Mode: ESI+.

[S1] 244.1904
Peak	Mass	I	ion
1	55.057	1552
2	69.072	1438
3	81.072	1063
4	83.090	1730
5	93.070	878	C7H9+
6	97.102	1128
7	107.087	919
8	121.102	1125	C9H13+
9	135.115	905
10	163.149	3816
11	181.159	5039	C12H21O+
12	226.181	1857	C13H24NO2+
13	227.164	6548	C13H23O3+
14	244.190	10000	C13H26NO3+ (precursor)
ID: The ion is C13H26NO3+. This ion alone may not settle the call. Retention 198 s.

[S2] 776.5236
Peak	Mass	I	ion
1	184.073	2452	C5H15NO4P+
2	602.527	113
3	716.387	92
4	716.461	317
5	758.564	148
6	776.519	10000	C44H75NO8P+ (precursor)
ID: PC 36:7, C44H74NO8P, [M+H]+; phosphatidylcholine by its class-specific fragments. Retention 297 s.

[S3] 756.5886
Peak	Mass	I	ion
1	184.074	280	C5H15NO4P+
2	322.348	283	C22H44N+
3	337.273	3608	C21H37O3+
4	339.293	157
5	420.324	2257	C22H47NO4P+
6	460.278	463
7	494.366	156
8	615.571	982	C41H75O3+
9	754.195	115
10	756.588	10000	C43H83NO7P+ (precursor)
ID: The ion is C43H83NO7P+. Likely class: Glycerophospholipids. Retention 471 s.

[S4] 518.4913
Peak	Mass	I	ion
1	250.253	865	C17H32N+
2	256.262	360	C16H34NO+
3	262.252	7192	C18H32N+
4	264.265	262
5	280.265	1306	C18H34NO+
6	500.475	522
7	518.492	10000	C34H64NO2+ (precursor)
ID: Ion C34H64NO2+, likely [M+H-H2O]+ of C34H65NO3; structure open. Retention 319 s.

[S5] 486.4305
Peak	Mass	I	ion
1	165.091	10000	C10H13O2+
2	429.374	2056	C29H49O2+
3	486.430	4712	C32H56NO2+ (precursor)
ID: The ion is C32H56NO2+. Likely class: Prenol lipids. Retention 454 s.

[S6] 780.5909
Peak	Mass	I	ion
1	184.071	124
2	389.305	3562	C25H41O3+
3	392.292	1387	C20H43NO4P+
4	512.311	471	C27H47NO6P+
5	639.558	627
6	639.578	594
7	721.473	112
8	780.581	10000
ID: C45H82NO7P, [M+H]+: PE O-40:5 or an isomer (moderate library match). Class: ether phosphatidylethanolamine. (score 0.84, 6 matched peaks). Retention 459 s.

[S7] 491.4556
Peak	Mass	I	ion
1	195.036	247
2	210.185	7144	C13H24NO+
3	227.212	2458	C13H27N2O+
4	474.431	1376	C31H56NO2+
5	474.460	260
6	491.456	10000	C31H59N2O2+ (precursor)
ID: Ion C31H59N2O2+, likely [M+H]+ of C31H58N2O2; structure open. Retention 200 s.

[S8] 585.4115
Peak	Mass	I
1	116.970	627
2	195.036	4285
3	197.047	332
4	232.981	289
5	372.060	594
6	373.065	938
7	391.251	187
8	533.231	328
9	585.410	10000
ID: No confident match or formula. Retention 267 s.

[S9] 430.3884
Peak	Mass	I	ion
1	98.096	146	C6H12N+
2	116.107	106	C6H14NO+
3	156.139	675	C9H18NO+
4	165.098	252
5	174.150	1552
6	237.082	76
7	239.236	304	C16H31O+
8	297.280	1609	C19H37O2+
9	411.080	398
10	430.390	10000	C25H52NO4+ (precursor)
ID: Ion C25H52NO4+, likely [M+H]+ of C25H51NO4; structure open. Likely class: Fatty Acyls. Retention 244 s.
Chance of each structure for C25H51NO4 [M+H]+: 0.17 CCCCCCCCCCCCCCCC(=O)OC(C)CN(CC(C)O)CC(C)O (in silico) | 0.83 other

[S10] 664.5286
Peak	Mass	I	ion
1	125.002	178
2	184.074	3059	C5H15NO4P+
3	219.174	314	C15H23O+
4	317.142	189
5	429.399	220
6	446.164	1960
7	629.515	399
8	629.559	532
9	664.527	10000	C36H75NO7P+ (precursor)
ID: Lipid: PC O-28:0 (C36H74NO7P, [M+H]+). Retention 341 s.

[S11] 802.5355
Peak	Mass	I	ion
1	125.003	51
2	184.073	1334	C5H15NO4P+
3	444.220	74
4	500.479	95
5	504.303	56
6	540.476	53
7	664.469	94
8	683.428	52
9	723.540	280
10	740.501	205	C44H71NO6P+
11	784.442	68
12	784.583	1267
13	800.084	71
14	802.531	10000	C46H77NO8P+ (precursor)
ID: phosphatidylcholine; PC 38:8; C46H76NO8P; [M+H]+. Retention 315 s.

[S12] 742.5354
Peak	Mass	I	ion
1	120.968	82	C2H2O4P+
2	164.010	454
3	184.072	227
4	184.088	63
5	429.235	96
6	447.235	79
7	579.514	67
8	579.537	576	C37H71O4+
9	579.563	146
10	601.516	1058	C37H70NaO4+
11	699.492	1007	C37H73NaO8P+
12	707.509	74
13	740.180	152
14	742.533	10000	C39H78NNaO8P+ (precursor)
ID: The ion is C39H78NNaO8P+. Likely class: Glycerophospholipids. Retention 439 s.

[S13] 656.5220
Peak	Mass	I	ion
1	201.163	647	C15H21+
2	252.984	363
3	293.218	391
4	309.044	2306
5	311.259	8364	C19H35O3+
6	337.273	1542	C21H37O3+
7	341.241	843
8	385.275	3135	C25H37O3+
9	591.373	1664
10	621.459	853
11	621.487	2803	C41H65O4+
12	639.496	2102	C41H67O5+
13	639.508	577
14	656.530	10000	C41H70NO5+ (precursor)
ID: DG 16:1_22:6, C41H66O5, [M+NH4]+; diacylglycerol by its class-specific fragments. Retention 416 s.

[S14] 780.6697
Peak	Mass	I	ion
1	184.072	141
2	250.252	225	C17H32N+
3	252.266	110
4	264.268	1310	C18H34N+
5	282.277	83
6	354.373	72	C23H48NO+
7	588.605	137
8	597.484	59
9	600.605	726	C41H78NO+
10	602.622	301	C41H80NO+
11	618.616	308	C41H80NO2+
12	721.469	120
13	778.198	58
14	780.668	10000	C47H90NO7+ (precursor)
ID: The ion is C47H90NO7+. Retention 490 s.

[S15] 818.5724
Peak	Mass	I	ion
1	98.099	71
2	184.074	2092	C5H15NO4P+
3	185.081	98	C9H13O4+
4	186.075	73
5	196.073	289	C6H15NO4P+
6	478.331	373
7	520.337	164	C26H51NO7P+
8	550.326	337
9	550.342	244	C31H51O6P+•
10	551.338	620	C30H50NO6P+•
11	646.483	228	C35H69NO7P+
12	806.582	153
13	807.571	528
14	818.568	10000	C47H81NO8P+ (precursor)
ID: Precursor ion composition C47H81NO8P+; no structure assigned. Retention 363 s.

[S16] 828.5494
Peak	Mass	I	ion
1	184.073	1456	C5H15NO4P+
2	501.248	59
3	613.353	118
4	643.417	94
5	643.467	94	C36H68O7P+
6	645.470	142
7	652.461	132
8	672.428	72
9	683.434	83
10	711.540	443	C44H74NO4P+•
11	769.469	346
12	810.598	1904
13	828.548	10000	C48H79NO8P+ (precursor)
ID: [M+H]+ of PC 40:9, C48H78NO8P (rule-based lipid annotation). Retention 327 s.

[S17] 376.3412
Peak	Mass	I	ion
1	71.090	315
2	256.957	1197
3	267.268	2644	C18H35O+
4	341.305	10000	C21H41O3+
5	341.333	1035
6	359.313	5542
ID: The ion is C21H46NO4+. This ion alone may not settle the call. Retention 223 s.

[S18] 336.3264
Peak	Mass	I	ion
1	55.059	336
2	67.057	250
3	69.072	416
4	81.072	486
5	83.088	383
6	95.087	562	C7H11+
7	97.103	311
8	109.102	403	C8H13+
9	121.102	268	C9H13+
10	123.118	318	C9H15+
11	135.117	327	C10H15+
12	301.289	1349	C22H37+
13	319.299	4961	C22H39O+
14	336.326	10000	C22H42NO+ (precursor)
ID: The ion is C22H42NO+. Retention 228 s.

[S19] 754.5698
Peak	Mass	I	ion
1	135.136	117
2	271.248	349
3	337.274	148
4	362.284	115
5	363.289	3789	C23H39O3+
6	392.288	1764
7	486.291	178
8	613.553	1278	C41H73O3+
9	736.572	274
10	754.573	10000	C43H81NO7P+ (precursor)
ID: The ion is C43H81NO7P+. Likely class: Glycerophospholipids. Retention 452 s.

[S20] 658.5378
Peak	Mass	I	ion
1	201.164	654	C15H21+
2	203.180	544	C15H23+
3	267.208	735
4	269.225	792
5	285.219	1141
6	287.236	1499	C20H31O+
7	311.260	592	C19H35O3+
8	337.274	8003	C21H37O3+
9	339.289	7329	C21H39O3+
10	359.257	1148	C23H35O3+
11	361.273	1093	C23H37O3+
12	623.503	6753	C41H67O4+
13	641.512	6567	C41H69O5+
14	658.537	10000	C41H72NO5+ (precursor)
ID: Lipid: DG 38:6 (C41H68O5, [M+NH4]+). Retention 437 s.

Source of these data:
Sample origin: Homo sapiens
Method: QTOF positive mode
Material: plasma
Data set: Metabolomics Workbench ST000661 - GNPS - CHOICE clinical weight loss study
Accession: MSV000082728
